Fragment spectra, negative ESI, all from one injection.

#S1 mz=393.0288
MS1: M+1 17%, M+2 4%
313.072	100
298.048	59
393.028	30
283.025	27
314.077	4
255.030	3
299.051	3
C17H13O9S-; most likely C17H14O9S as [M-H]-. No structure assigned. (p = 0.97). It comes off at 11.2 min. Collision energy 30.
Fragment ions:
393.028 C17H13O9S- (precursor)
313.072 C17H13O6- (SO3 lost)
298.048 C16H10O6-•

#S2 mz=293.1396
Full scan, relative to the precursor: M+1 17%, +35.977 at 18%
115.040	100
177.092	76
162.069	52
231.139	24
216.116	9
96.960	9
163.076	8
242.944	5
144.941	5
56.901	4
The ion is C16H21O5-. (p = 1.00). It comes off at 10.9 min. Collision energy 30.
Fragment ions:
231.139 C15H19O2- (CH2O3 lost)
177.092 C11H13O2-
163.076 C10H11O2-
162.069 C10H10O2-•
115.040 C5H7O3-

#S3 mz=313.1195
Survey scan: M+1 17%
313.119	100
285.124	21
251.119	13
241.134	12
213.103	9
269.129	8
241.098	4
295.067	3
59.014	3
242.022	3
C17H17N2O4-; most likely C17H18N2O4 as [M-H]-. No structure assigned. (p = 0.82). It comes off at 10.7 min. Collision energy 30.
Chance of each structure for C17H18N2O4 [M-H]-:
C=CC1=C(C)C(=O)NC1=Cc1[nH]c(C=O)c(CCC(=O)O)c1C, p=30%
C=CC1=C(C)C(=Cc2[nH]c(C=O)c(CCC(=O)O)c2C)NC1=O, p=22%
something else, p=48%
Fragment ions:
313.119 C17H17N2O4- (precursor)
285.124 C16H17N2O3- (CO lost)
269.129 C16H17N2O2- (CO2 lost)
251.119 C16H15N2O- (CH2O3 lost)
241.134 C15H17N2O- (C2O3 lost)
241.098 C14H13N2O2- (C3H4O2 lost)
213.103 C13H13N2O-
59.014 C2H3O2-

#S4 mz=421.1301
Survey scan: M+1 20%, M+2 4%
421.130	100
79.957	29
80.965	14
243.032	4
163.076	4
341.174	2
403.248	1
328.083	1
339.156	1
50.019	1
C19H26NaO7S-; most likely C19H28O7S as [M+Na-2H]-. No structure assigned. This ion alone may not settle the call. (p = 0.92). It comes off at 11.4 min. Collision energy 30.
Fragment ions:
421.130 C19H26NaO7S- (precursor)
341.174 C19H26NaO4- (SO3 lost)
243.032 C10H11O5S-
163.076 C10H11O2-
80.965 HO3S-

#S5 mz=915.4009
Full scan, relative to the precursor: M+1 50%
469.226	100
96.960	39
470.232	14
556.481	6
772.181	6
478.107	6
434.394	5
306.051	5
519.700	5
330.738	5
No confident match or formula. It comes off at 11.4 min. Collision energy 30.

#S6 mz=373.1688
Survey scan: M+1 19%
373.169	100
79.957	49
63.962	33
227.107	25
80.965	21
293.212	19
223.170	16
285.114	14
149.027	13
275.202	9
C18H29O6S-; most likely C18H30O6S as [M-H]-. No structure assigned. (p = 0.97). It comes off at 11.2 min. Collision energy 30.
Fragment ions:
373.169 C18H29O6S- (precursor)
293.212 C18H29O3- (SO3 lost)
275.202 C18H27O2- (H2O4S lost)
227.107 C15H15O2-
223.170 C14H23O2-
149.027 C5H9O3S-
80.965 HO3S-

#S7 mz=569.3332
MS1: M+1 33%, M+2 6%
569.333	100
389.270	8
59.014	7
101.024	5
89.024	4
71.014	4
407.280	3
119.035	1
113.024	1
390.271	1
The ion is C30H49O10-. Likely class: Steroids and steroid derivatives. (p = 1.00). It comes off at 11.5 min. Collision energy 30.
Fragment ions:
569.333 C30H49O10- (precursor)
407.280 C24H39O5-
389.270 C24H37O4-
119.035 C4H7O4-
113.024 C5H5O3-
101.024 C4H5O3-
89.024 C3H5O3-
71.014 C3H3O2-
59.014 C2H3O2-

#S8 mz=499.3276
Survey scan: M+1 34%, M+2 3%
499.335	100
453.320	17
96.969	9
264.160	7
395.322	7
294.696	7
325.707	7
No confident match or formula. It comes off at 11.4 min. Collision energy 30.

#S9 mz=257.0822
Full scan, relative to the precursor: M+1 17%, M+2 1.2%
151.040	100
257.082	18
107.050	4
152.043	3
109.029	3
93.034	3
The ion is C15H13O4-. Likely class: Linear 1,3-diarylpropanoids. (p = 1.00). It comes off at 11.3 min. Collision energy 30.
Fragment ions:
257.082 C15H13O4- (precursor)
151.040 C8H7O3-
107.050 C7H7O-

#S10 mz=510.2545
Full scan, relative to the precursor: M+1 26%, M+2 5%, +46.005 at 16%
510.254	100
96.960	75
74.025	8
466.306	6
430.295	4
C26H40NO7S-; most likely C26H41NO7S as [M-H]-. No structure assigned. (p = 0.99). It comes off at 11.5 min. Collision energy 30.
Chance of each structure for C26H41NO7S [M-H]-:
CC(CCC(=O)NCC(=O)O)C1CCC2C3CC=C4CC(OS(=O)(=O)O)CCC4(C)C3CCC12C, p=49%
something else, p=51%
Fragment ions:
510.254 C26H40NO7S- (precursor)
430.295 C26H40NO4- (SO3 lost)
96.960 HO4S-
74.025 C2H4NO2-

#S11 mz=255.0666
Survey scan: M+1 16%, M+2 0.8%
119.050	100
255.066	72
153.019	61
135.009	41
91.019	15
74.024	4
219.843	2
The ion is C15H11O4-. (p = 1.00). It comes off at 11.5 min. Collision energy 30.
Fragment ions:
255.066 C15H11O4- (precursor)
153.019 C7H5O4-
119.050 C8H7O-

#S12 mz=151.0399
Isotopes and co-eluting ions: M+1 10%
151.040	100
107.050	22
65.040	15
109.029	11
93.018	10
C8H7O3-; most likely C8H8O3 as [M-H]-. No structure assigned. (p = 0.95). It comes off at 11.3 min. Collision energy 30.
Chance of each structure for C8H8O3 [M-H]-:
2',4'-dihydroxyacetophenone, CC(=O)c1ccc(O)cc1O, p=34%
3',5'-Dihydroxyacetophenone, CC(=O)c1cc(O)cc(O)c1, p=9%
Mandelic acid, O=C(O)C(O)c1ccccc1, p=6%
something else, p=51%
Fragment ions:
151.040 C8H7O3- (precursor)
109.029 C6H5O2- (C2H2O lost)
107.050 C7H7O- (CO2 lost)
65.040 C5H5- (C3H2O3 lost)

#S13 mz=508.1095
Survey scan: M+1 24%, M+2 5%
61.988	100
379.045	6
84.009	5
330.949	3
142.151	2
Level 4: C22H22NO13-. It comes off at 11.4 min. Collision energy 30.
Fragment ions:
379.045 C20H11O8-
84.009 C3H2NO2-

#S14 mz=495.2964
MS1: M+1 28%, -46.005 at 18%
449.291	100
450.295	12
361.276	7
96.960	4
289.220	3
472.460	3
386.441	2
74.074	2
The ion is C27H43O8-. (p = 0.99). It comes off at 11.3 min. Collision energy 30.
Fragment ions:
449.291 C26H41O6- (CH2O2 lost)

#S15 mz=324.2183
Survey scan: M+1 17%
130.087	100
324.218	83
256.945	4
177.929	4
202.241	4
The ion is C18H30NO4-. (p = 0.97). It comes off at 11.6 min. Collision energy 30.
Chance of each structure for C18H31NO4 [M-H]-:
N-<9,10-dihydrojasmonoyl>-(S)-isoleucine, CCCCCC1C(=O)CCC1CC(=O)NC(C(=O)O)C(C)CC, p=6%
N-[[3-Hydroxy-2-(2-pentenyl)cyclopentyl]acetyl]isoleucine, CCC=CCC1C(O)CCC1CC(=O)NC(C(=O)O)C(C)CC, p=4%
something else, p=90%
Fragment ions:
324.218 C18H30NO4- (precursor)
130.087 C6H12NO2-

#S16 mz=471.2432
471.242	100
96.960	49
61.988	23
The ion is C24H39O7S-. (p = 1.00). It comes off at 11.1 min. Collision energy 30.
Fragment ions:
471.242 C24H39O7S- (precursor)
96.960 HO4S-

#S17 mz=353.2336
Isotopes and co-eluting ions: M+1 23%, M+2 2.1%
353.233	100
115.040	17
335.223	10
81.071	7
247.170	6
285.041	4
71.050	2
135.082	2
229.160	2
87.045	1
C20H33O5-; most likely C20H34O5 as [M-H]-. No structure assigned. (p = 0.98). It comes off at 10.8 min. Collision energy 30.
Fragment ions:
353.233 C20H33O5- (precursor)
335.223 C20H31O4- (H2O lost)
247.170 C16H23O2-
135.082 C9H11O-
115.040 C5H7O3-
87.045 C4H7O2-
81.071 C6H9-
71.050 C4H7O-

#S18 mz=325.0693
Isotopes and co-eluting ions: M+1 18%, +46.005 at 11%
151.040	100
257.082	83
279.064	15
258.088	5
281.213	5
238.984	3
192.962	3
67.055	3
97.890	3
The ion is C16H14NaO6-. Likely class: Linear 1,3-diarylpropanoids. This ion alone may not settle the call. (p = 0.92). It comes off at 11.3 min. Collision energy 30.
Fragment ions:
279.064 C15H12NaO4- (CH2O2 lost)
257.082 C15H13O4- (CHNaO2 lost)
151.040 C8H7O3-

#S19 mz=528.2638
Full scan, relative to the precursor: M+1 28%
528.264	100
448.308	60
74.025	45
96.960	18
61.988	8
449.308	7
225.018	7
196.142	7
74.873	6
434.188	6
The ion is C26H42NO8S-. Likely class: Steroids and steroid derivatives. (p = 1.00). It comes off at 11.3 min. Collision energy 30.
Fragment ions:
528.264 C26H42NO8S- (precursor)
448.308 C26H42NO5- (SO3 lost)
96.960 HO4S-
74.025 C2H4NO2-

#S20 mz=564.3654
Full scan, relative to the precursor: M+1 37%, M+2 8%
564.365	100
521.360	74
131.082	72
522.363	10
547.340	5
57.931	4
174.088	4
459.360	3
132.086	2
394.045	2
C30H50N3O7-; most likely C30H51N3O7 as [M-H]-. No structure assigned. (p = 0.99). It comes off at 10.9 min. Collision energy 30.
Fragment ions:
564.365 C30H50N3O7- (precursor)
547.340 C30H47N2O7- (NH3 lost)
521.360 C29H49N2O6- (HNCO lost)
174.088 C6H12N3O3-
131.082 C5H11N2O2-

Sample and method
Mass spectrometer: Thermo Scientific Q Exactive Plus
